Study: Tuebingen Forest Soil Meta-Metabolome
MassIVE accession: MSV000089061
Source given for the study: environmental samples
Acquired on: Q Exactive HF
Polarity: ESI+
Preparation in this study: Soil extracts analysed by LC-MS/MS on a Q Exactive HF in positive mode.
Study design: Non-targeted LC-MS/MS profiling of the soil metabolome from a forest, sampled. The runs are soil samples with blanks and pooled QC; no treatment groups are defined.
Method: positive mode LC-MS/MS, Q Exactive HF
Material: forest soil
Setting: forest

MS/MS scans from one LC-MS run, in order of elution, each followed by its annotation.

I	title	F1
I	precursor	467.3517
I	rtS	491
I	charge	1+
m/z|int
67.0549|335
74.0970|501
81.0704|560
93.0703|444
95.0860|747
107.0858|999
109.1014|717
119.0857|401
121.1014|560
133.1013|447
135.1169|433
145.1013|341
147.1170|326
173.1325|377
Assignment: Composition C31H47O3+; not identified further. Likely class: Prenol lipids.
Peak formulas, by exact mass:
  m/z 67.0549 C5H7+
  m/z 81.0704 C6H9+
  m/z 93.0703 C7H9+
  m/z 95.0860 C7H11+
  m/z 107.0858 C8H11+
  m/z 109.1014 C8H13+
  m/z 119.0857 C9H11+

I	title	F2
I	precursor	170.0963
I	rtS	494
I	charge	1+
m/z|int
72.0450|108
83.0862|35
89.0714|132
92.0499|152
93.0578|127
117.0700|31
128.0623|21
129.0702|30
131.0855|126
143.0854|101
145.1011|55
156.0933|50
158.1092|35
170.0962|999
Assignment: Composition C12H12N+; not identified further.
Peak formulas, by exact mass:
  m/z 92.0499 C6H6N+ (C6H6 lost)
  m/z 93.0578 C6H7N+•
  m/z 117.0700 C9H9+ (C3H3N lost)
  m/z 128.0623 C10H8+•
  m/z 129.0702 C10H9+ (C2H3N lost)
  m/z 143.0854 C11H11+ (HCN lost)
  m/z 170.0962 precursor

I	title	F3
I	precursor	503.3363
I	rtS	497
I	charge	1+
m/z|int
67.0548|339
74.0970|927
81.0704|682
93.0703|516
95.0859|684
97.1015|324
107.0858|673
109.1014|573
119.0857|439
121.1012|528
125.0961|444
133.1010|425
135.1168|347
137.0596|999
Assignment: Composition C30H47O6+; not identified further.
Peak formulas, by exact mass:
  m/z 67.0548 C5H7+
  m/z 81.0704 C6H9+
  m/z 93.0703 C7H9+
  m/z 95.0859 C7H11+
  m/z 97.1015 C7H13+
  m/z 107.0858 C8H11+
  m/z 109.1014 C8H13+
  m/z 119.0857 C9H11+
  m/z 125.0961 C8H13O+
  m/z 137.0596 C8H9O2+

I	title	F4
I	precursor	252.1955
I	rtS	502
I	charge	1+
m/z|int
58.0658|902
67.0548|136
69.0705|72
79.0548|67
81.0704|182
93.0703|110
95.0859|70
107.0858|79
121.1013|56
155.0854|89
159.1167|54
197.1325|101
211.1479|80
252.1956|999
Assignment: Composition C15H26NO2+; not identified further.
Peak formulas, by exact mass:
  m/z 58.0658 C3H8N+
  m/z 67.0548 C5H7+
  m/z 69.0705 C5H9+
  m/z 79.0548 C6H7+
  m/z 81.0704 C6H9+
  m/z 93.0703 C7H9+
  m/z 95.0859 C7H11+
  m/z 107.0858 C8H11+
  m/z 252.1956 precursor

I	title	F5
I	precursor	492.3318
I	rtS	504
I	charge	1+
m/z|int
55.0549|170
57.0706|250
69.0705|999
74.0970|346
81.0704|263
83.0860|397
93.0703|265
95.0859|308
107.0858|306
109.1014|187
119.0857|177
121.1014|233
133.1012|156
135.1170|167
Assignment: Composition C28H46NO6+; not identified further.
Peak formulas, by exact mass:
  m/z 55.0549 C4H7+
  m/z 57.0706 C4H9+
  m/z 69.0705 C5H9+
  m/z 81.0704 C6H9+
  m/z 83.0860 C6H11+
  m/z 93.0703 C7H9+
  m/z 95.0859 C7H11+
  m/z 107.0858 C8H11+
  m/z 109.1014 C8H13+
  m/z 119.0857 C9H11+

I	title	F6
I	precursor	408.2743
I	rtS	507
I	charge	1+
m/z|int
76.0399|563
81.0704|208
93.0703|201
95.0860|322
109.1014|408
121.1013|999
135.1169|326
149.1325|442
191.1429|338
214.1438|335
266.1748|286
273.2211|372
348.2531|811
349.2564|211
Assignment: C23H38NO5+; most likely C23H37NO5 as [M+H]+. No structure assigned.
Peak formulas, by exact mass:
  m/z 76.0399 C2H6NO2+
  m/z 81.0704 C6H9+
  m/z 93.0703 C7H9+
  m/z 95.0860 C7H11+
  m/z 109.1014 C8H13+
  m/z 149.1325 C11H17+
  m/z 191.1429 C13H19O+
  m/z 214.1438 C11H20NO3+
  m/z 266.1748 C15H24NO3+
  m/z 273.2211 C19H29O+
  m/z 348.2531 C21H34NO3+ (C2H4O2 lost)

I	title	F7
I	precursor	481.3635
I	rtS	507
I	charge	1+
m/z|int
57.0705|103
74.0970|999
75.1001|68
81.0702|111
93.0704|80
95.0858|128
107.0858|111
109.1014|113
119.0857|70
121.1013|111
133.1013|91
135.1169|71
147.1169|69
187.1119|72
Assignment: Composition C27H49N2O5+; not identified further. This ion alone may not settle the call.
Peak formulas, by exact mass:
  m/z 57.0705 C4H9+
  m/z 74.0970 C4H12N+
  m/z 81.0702 C6H9+
  m/z 93.0704 C7H9+
  m/z 95.0858 C7H11+
  m/z 107.0858 C8H11+
  m/z 109.1014 C8H13+
  m/z 119.0857 C9H11+
  m/z 187.1119 C13H15O+

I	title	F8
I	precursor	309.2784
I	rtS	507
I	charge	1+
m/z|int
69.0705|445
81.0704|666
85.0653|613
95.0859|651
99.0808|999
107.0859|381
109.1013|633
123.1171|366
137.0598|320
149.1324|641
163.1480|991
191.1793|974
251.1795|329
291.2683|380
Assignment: C20H37O2+; most likely C20H36O2 as [M+H]+. No structure assigned.
Peak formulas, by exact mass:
  m/z 69.0705 C5H9+
  m/z 81.0704 C6H9+
  m/z 85.0653 C5H9O+
  m/z 95.0859 C7H11+
  m/z 99.0808 C6H11O+
  m/z 107.0859 C8H11+
  m/z 109.1013 C8H13+
  m/z 149.1324 C11H17+
  m/z 163.1480 C12H19+
  m/z 191.1793 C14H23+
  m/z 291.2683 C20H35O+ (H2O lost)

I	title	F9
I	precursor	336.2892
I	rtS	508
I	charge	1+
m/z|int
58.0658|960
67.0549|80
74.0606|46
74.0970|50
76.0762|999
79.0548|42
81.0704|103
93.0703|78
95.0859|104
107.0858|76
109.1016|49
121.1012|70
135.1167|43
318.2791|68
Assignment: Composition C21H38NO2+; not identified further.
Peak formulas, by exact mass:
  m/z 58.0658 C3H8N+
  m/z 67.0549 C5H7+
  m/z 74.0606 C3H8NO+
  m/z 74.0970 C4H12N+
  m/z 76.0762 C3H10NO+
  m/z 79.0548 C6H7+
  m/z 81.0704 C6H9+
  m/z 93.0703 C7H9+
  m/z 95.0859 C7H11+
  m/z 107.0858 C8H11+
  m/z 109.1016 C8H13+
  m/z 318.2791 C21H36NO+ (H2O lost)

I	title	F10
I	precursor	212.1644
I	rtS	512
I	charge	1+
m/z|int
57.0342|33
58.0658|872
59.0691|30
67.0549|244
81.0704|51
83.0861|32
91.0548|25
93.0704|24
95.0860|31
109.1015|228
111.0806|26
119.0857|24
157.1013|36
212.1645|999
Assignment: Composition C12H22NO2+; not identified further.
Peak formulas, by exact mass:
  m/z 58.0658 C3H8N+
  m/z 67.0549 C5H7+
  m/z 81.0704 C6H9+
  m/z 109.1015 C8H13+
  m/z 212.1645 precursor

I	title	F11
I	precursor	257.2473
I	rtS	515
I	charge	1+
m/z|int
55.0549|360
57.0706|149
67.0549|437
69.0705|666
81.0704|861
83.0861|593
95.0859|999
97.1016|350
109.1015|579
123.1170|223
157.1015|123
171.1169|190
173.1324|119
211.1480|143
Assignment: Composition C16H33O2+; not identified further.
Peak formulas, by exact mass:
  m/z 55.0549 C4H7+
  m/z 57.0706 C4H9+
  m/z 67.0549 C5H7+
  m/z 69.0705 C5H9+
  m/z 81.0704 C6H9+
  m/z 83.0861 C6H11+
  m/z 95.0859 C7H11+
  m/z 97.1016 C7H13+
  m/z 109.1015 C8H13+
Chance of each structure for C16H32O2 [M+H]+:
  16-hydroxyhexadecan-2-one, CC(=O)CCCCCCCCCCCCCCO, p=0.09
  OCCCCCCC=CCCCCCCCCO (in silico), p=0.08
  something else, p=0.83

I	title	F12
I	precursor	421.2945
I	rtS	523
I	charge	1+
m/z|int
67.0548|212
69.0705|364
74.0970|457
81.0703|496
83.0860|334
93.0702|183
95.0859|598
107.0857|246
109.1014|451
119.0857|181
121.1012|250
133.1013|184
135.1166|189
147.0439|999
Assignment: C25H41O5+; most likely C25H40O5 as [M+H]+. No structure assigned.
Peak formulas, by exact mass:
  m/z 67.0548 C5H7+
  m/z 69.0705 C5H9+
  m/z 81.0703 C6H9+
  m/z 83.0860 C6H11+
  m/z 93.0702 C7H9+
  m/z 95.0859 C7H11+
  m/z 107.0857 C8H11+
  m/z 109.1014 C8H13+
  m/z 119.0857 C9H11+
  m/z 147.0439 C9H7O2+

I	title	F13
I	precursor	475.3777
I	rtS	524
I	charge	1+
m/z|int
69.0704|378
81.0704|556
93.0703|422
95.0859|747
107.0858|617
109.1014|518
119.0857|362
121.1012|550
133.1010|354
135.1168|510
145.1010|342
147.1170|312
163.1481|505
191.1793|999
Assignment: Composition C30H51O4+; not identified further. Likely class: Prenol lipids.
Peak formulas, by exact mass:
  m/z 69.0704 C5H9+
  m/z 81.0704 C6H9+
  m/z 93.0703 C7H9+
  m/z 95.0859 C7H11+
  m/z 107.0858 C8H11+
  m/z 109.1014 C8H13+
  m/z 119.0857 C9H11+
  m/z 163.1481 C12H19+
  m/z 191.1793 C14H23+

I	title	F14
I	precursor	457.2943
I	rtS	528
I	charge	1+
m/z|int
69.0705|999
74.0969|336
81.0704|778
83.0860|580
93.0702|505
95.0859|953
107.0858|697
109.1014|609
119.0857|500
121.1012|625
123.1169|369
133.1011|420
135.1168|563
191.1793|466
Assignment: Composition C28H41O5+; not identified further.
Peak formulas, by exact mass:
  m/z 69.0705 C5H9+
  m/z 81.0704 C6H9+
  m/z 83.0860 C6H11+
  m/z 93.0702 C7H9+
  m/z 95.0859 C7H11+
  m/z 107.0858 C8H11+
  m/z 109.1014 C8H13+
  m/z 119.0857 C9H11+
  m/z 191.1793 C14H23+

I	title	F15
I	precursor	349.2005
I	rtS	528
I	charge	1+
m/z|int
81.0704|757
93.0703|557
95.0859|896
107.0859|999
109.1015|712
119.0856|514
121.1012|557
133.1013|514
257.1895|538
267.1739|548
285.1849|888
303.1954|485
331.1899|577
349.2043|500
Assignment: No annotation.

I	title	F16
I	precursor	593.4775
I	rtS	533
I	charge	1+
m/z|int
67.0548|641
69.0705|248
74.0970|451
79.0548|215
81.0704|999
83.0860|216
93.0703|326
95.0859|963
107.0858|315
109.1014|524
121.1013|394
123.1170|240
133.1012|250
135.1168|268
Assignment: Composition C36H65O6+; not identified further. Likely class: Fatty Acyls.
Peak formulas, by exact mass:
  m/z 67.0548 C5H7+
  m/z 69.0705 C5H9+
  m/z 79.0548 C6H7+
  m/z 81.0704 C6H9+
  m/z 83.0860 C6H11+
  m/z 93.0703 C7H9+
  m/z 95.0859 C7H11+
  m/z 107.0858 C8H11+
  m/z 109.1014 C8H13+

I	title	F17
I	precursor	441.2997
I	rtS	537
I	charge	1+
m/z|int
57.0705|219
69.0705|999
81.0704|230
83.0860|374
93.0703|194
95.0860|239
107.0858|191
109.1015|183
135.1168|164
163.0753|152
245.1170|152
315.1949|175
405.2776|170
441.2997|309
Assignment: Composition C28H41O4+; not identified further.
Peak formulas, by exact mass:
  m/z 57.0705 C4H9+
  m/z 69.0705 C5H9+
  m/z 81.0704 C6H9+
  m/z 83.0860 C6H11+
  m/z 93.0703 C7H9+
  m/z 95.0860 C7H11+
  m/z 107.0858 C8H11+
  m/z 109.1015 C8H13+
  m/z 163.0753 C10H11O2+
  m/z 245.1170 C15H17O3+
  m/z 315.1949 C20H27O3+
  m/z 441.2997 precursor

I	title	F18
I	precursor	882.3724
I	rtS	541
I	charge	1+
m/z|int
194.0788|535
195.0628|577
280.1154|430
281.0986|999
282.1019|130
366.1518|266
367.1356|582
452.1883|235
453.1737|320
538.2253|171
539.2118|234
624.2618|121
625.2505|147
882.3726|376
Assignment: No confident match or formula.

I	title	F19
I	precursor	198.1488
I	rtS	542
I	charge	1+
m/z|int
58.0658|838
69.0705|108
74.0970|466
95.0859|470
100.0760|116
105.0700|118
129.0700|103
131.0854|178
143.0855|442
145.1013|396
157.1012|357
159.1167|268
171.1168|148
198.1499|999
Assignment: Composition C11H20NO2+; not identified further.
Peak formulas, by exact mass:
  m/z 58.0658 C3H8N+
  m/z 69.0705 C5H9+
  m/z 74.0970 C4H12N+
  m/z 95.0859 C7H11+
  m/z 100.0760 C5H10NO+ (C6H10O lost)
  m/z 105.0700 C8H9+ (C3H11NO2 lost)
  m/z 198.1499 precursor

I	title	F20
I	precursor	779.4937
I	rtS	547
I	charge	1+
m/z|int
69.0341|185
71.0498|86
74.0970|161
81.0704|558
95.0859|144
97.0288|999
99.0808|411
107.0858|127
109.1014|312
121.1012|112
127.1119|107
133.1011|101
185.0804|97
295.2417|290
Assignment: Composition C43H71O12+; not identified further.
Peak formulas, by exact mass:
  m/z 69.0341 C4H5O+
  m/z 71.0498 C4H7O+
  m/z 81.0704 C6H9+
  m/z 95.0859 C7H11+
  m/z 97.0288 C5H5O2+
  m/z 99.0808 C6H11O+
  m/z 107.0858 C8H11+
  m/z 109.1014 C8H13+
  m/z 127.1119 C8H15O+
  m/z 185.0804 C9H13O4+
  m/z 295.2417 C22H31+

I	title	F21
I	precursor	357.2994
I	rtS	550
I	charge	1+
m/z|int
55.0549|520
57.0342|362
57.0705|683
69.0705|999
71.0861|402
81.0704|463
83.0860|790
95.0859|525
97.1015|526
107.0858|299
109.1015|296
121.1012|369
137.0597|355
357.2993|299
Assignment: [M+H]+ of MG 18:1, C21H40O4.
Peak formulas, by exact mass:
  m/z 55.0549 C4H7+
  m/z 57.0342 C3H5O+
  m/z 57.0705 C4H9+
  m/z 69.0705 C5H9+
  m/z 71.0861 C5H11+
  m/z 81.0704 C6H9+
  m/z 83.0860 C6H11+
  m/z 95.0859 C7H11+
  m/z 97.1015 C7H13+
  m/z 107.0858 C8H11+
  m/z 109.1015 C8H13+
  m/z 137.0597 C8H9O2+
  m/z 357.2993 precursor

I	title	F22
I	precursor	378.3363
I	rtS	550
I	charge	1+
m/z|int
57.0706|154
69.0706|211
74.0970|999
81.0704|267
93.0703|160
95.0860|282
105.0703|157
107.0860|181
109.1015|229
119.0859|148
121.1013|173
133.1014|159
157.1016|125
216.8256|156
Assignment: Composition C24H44NO2+; not identified further.
Peak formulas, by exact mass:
  m/z 57.0706 C4H9+
  m/z 69.0706 C5H9+
  m/z 81.0704 C6H9+
  m/z 93.0703 C7H9+
  m/z 95.0860 C7H11+
  m/z 105.0703 C8H9+
  m/z 107.0860 C8H11+
  m/z 109.1015 C8H13+
  m/z 119.0859 C9H11+

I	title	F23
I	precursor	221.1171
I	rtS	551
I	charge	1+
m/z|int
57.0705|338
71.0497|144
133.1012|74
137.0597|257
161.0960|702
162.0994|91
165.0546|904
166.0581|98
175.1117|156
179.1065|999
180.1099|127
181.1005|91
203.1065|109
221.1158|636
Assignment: Unassigned.

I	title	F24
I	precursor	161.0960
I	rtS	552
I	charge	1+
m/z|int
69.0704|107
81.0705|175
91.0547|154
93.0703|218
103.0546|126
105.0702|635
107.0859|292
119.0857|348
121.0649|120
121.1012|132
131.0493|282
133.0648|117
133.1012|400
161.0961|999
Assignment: Composition C11H13O+; not identified further. Co-elutes with F23, which gives this ion as a fragment: possibly formed in the source.
Peak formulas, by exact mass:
  m/z 69.0704 C5H9+ (C6H4O lost)
  m/z 81.0705 C6H9+ (C5H4O lost)
  m/z 91.0547 C7H7+ (C4H6O lost)
  m/z 93.0703 C7H9+ (C4H4O lost)
  m/z 103.0546 C8H7+ (C3H6O lost)
  m/z 105.0702 C8H9+ (C3H4O lost)
  m/z 107.0859 C8H11+ (C3H2O lost)
  m/z 119.0857 C9H11+ (C2H2O lost)
  m/z 121.0649 C8H9O+ (C3H4 lost)
  m/z 131.0493 C9H7O+ (C2H6 lost)
  m/z 133.0648 C9H9O+ (C2H4 lost)
  m/z 161.0961 precursor

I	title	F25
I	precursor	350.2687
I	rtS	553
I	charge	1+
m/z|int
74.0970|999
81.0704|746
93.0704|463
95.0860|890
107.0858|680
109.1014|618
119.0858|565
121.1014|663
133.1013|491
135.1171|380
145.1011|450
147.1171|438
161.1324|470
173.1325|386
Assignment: Composition C21H36NO3+; not identified further.
Peak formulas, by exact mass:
  m/z 81.0704 C6H9+
  m/z 93.0704 C7H9+
  m/z 95.0860 C7H11+
  m/z 107.0858 C8H11+
  m/z 109.1014 C8H13+
  m/z 119.0858 C9H11+
  m/z 161.1324 C12H17+

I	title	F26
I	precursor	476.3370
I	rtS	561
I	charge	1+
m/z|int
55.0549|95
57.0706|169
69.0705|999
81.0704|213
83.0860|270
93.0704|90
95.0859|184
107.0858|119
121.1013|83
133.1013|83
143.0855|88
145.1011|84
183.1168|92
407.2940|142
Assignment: C28H46NO5+; most likely C28H42O5 as [M+NH4]+. No structure assigned.
Peak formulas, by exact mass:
  m/z 55.0549 C4H7+
  m/z 57.0706 C4H9+
  m/z 69.0705 C5H9+
  m/z 81.0704 C6H9+
  m/z 83.0860 C6H11+
  m/z 93.0704 C7H9+
  m/z 95.0859 C7H11+
  m/z 107.0858 C8H11+
  m/z 143.0855 C11H11+
  m/z 183.1168 C14H15+

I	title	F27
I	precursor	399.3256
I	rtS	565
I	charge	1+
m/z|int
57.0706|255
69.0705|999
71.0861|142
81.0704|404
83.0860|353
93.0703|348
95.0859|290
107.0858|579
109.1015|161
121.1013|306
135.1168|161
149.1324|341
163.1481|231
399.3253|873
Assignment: Composition C27H43O2+; not identified further.
Peak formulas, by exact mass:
  m/z 57.0706 C4H9+
  m/z 69.0705 C5H9+
  m/z 71.0861 C5H11+
  m/z 81.0704 C6H9+
  m/z 83.0860 C6H11+
  m/z 93.0703 C7H9+
  m/z 95.0859 C7H11+
  m/z 107.0858 C8H11+
  m/z 109.1015 C8H13+
  m/z 149.1324 C11H17+
  m/z 163.1481 C12H19+
  m/z 399.3253 precursor
Chance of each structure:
  Calcitriol, C=C1C(=CC=C2CCCC3(C)C2CCC3C(C)CCCC(C)(C)O)CC(O)CC1O as [M+H-H2O]+, p=0.11
  CC(C)C(C)C=CC(C)C1CCC2C(=CC=C3CC(O)CCC3=O)CCCC21C as [M+H]+, p=0.07
  CC1=C(C=CC2=CCCC3(C)C2CCC3C(C)CCCC(C)C)CC(O)CC1=O as [M+H]+, p=0.06
  C=C1CCC(O)C(O)C1=CC=C1CCCC2(C)C1CCC2C(C)CCCC(C)(C)O as [M+H-H2O]+, p=0.05
  something else, p=0.71

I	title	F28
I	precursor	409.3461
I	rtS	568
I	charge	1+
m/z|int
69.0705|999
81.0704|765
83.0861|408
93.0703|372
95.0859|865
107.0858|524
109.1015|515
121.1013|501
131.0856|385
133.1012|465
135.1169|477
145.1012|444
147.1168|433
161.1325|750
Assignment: Composition C29H45O+; not identified further.
Peak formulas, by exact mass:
  m/z 69.0705 C5H9+
  m/z 81.0704 C6H9+
  m/z 83.0861 C6H11+
  m/z 93.0703 C7H9+
  m/z 95.0859 C7H11+
  m/z 107.0858 C8H11+
  m/z 109.1015 C8H13+
  m/z 161.1325 C12H17+

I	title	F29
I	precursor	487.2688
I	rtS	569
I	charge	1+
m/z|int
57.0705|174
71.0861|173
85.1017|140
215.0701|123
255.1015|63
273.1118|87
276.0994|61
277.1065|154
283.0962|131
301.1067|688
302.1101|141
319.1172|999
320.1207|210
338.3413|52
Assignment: Composition C28H39O7+; not identified further.
Peak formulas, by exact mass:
  m/z 57.0705 C4H9+
  m/z 71.0861 C5H11+
  m/z 85.1017 C6H13+
  m/z 215.0701 C13H11O3+
  m/z 255.1015 C16H15O3+
  m/z 273.1118 C16H17O4+
  m/z 277.1065 C15H17O5+
  m/z 283.0962 C17H15O4+
  m/z 301.1067 C17H17O5+
  m/z 319.1172 C17H19O6+

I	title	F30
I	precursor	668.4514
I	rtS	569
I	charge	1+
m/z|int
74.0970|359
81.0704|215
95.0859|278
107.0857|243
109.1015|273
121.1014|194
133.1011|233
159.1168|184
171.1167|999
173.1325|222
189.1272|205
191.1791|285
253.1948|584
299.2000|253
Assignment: Composition C40H62NO7+; not identified further.
Peak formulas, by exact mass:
  m/z 81.0704 C6H9+
  m/z 95.0859 C7H11+
  m/z 107.0857 C8H11+
  m/z 109.1015 C8H13+
  m/z 189.1272 C13H17O+
  m/z 191.1791 C14H23+
  m/z 253.1948 C19H25+
  m/z 299.2000 C20H27O2+

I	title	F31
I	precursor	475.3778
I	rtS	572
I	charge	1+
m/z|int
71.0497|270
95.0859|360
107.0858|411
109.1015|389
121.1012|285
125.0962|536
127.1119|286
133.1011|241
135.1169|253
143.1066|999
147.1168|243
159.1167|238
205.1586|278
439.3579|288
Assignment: Composition C30H51O4+; not identified further.
Peak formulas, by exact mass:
  m/z 71.0497 C4H7O+
  m/z 95.0859 C7H11+
  m/z 107.0858 C8H11+
  m/z 109.1015 C8H13+
  m/z 125.0962 C8H13O+
  m/z 127.1119 C8H15O+
  m/z 143.1066 C8H15O2+
  m/z 205.1586 C14H21O+
  m/z 439.3579 C30H47O2+ (2 H2O lost)

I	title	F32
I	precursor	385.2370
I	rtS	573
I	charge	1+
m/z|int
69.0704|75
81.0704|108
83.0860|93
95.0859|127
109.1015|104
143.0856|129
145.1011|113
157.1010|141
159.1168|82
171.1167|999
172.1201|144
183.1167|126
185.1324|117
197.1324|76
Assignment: Composition C24H33O4+; not identified further. Likely class: Prenol lipids.
Peak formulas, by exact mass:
  m/z 69.0704 C5H9+
  m/z 81.0704 C6H9+
  m/z 83.0860 C6H11+
  m/z 95.0859 C7H11+
  m/z 109.1015 C8H13+
  m/z 143.0856 C11H11+
  m/z 183.1167 C14H15+
  m/z 185.1324 C14H17+
  m/z 197.1324 C15H17+

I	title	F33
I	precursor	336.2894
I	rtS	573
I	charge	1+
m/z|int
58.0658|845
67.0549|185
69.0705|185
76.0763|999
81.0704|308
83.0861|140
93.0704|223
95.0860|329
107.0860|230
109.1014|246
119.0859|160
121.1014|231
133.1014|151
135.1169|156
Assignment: Composition C21H38NO2+; not identified further.
Peak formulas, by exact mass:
  m/z 58.0658 C3H8N+
  m/z 67.0549 C5H7+
  m/z 69.0705 C5H9+
  m/z 76.0763 C3H10NO+
  m/z 81.0704 C6H9+
  m/z 83.0861 C6H11+
  m/z 93.0704 C7H9+
  m/z 95.0860 C7H11+
  m/z 107.0860 C8H11+
  m/z 109.1014 C8H13+
  m/z 119.0859 C9H11+
